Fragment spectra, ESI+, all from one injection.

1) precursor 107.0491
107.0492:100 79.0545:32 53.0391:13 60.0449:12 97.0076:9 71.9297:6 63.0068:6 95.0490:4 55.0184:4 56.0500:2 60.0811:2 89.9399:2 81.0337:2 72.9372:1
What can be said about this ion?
Ion formula C7H7O+; adduct and structure open. Possibly formed in the source. (p = 1.00). Retention time: 19 s.
Fragment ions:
m/z 107.0492 C7H7O+ (precursor)
m/z 81.0337 C5H5O+ (loss of C2H2)
m/z 79.0545 C6H7+ (loss of CO)
m/z 55.0184 C3H3O+ (loss of C4H4)
m/z 53.0391 C4H5+ (loss of C3H2O)

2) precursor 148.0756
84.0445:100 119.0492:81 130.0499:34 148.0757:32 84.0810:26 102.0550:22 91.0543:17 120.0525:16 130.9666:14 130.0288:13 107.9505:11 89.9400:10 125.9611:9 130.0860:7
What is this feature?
Ion formula C9H10NO+; adduct and structure open. (p = 0.90). Retention time: 21 s.
Fragment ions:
m/z 148.0757 C9H10NO+ (precursor)
m/z 119.0492 C8H7O+ (loss of CH3N)
m/z 91.0543 C7H7+ (loss of C2H3NO)
m/z 84.0445 C4H6NO+ (loss of C5H4)

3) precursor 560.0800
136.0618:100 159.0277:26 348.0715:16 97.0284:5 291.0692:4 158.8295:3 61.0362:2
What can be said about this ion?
Adenosine 5'-diphosphoribose, Nc1ncnc2c1ncn2C1OC(COP(=O)(O)OP(=O)(O)OCC(O)C(O)C(O)C=O)C(O)C1O or a close isomer (C15H23N5O14P2, [M+H]+). (p = 0.97). Retention time: 28 s.
Fragment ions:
m/z 159.0277 C4H5N3O4+•
m/z 136.0618 C5H6N5+
m/z 97.0284 C5H5O2+
Candidates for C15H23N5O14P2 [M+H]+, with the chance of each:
Adenosine 5'-diphosphoribose, Nc1ncnc2c1ncn2C1OC(COP(=O)(O)OP(=O)(O)OCC2OC(O)C(O)C2O)C(O)C1O (0.13)
not listed (0.87)

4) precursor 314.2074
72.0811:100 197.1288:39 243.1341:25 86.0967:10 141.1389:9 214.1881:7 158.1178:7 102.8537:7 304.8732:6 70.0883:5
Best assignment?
Ion formula C15H28N3O4+; adduct and structure open. (p = 0.99). Retention time: 144 s.
Fragment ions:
m/z 243.1341 C11H19N2O4+ (loss of C4H9N)
m/z 197.1288 C10H17N2O2+
m/z 158.1178 C8H16NO2+
m/z 141.1389 C8H17N2+
m/z 86.0967 C5H12N+
m/z 72.0811 C4H10N+

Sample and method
Source: Mus musculus
Instrument: Q Exactive
Material: adrenal gland
Method: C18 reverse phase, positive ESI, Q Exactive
Extract: methanol-water (1:1)
Sex: female
Study: ABX 3D Mouse Plates 17-21
Keywords: Antibiotics, mouse models
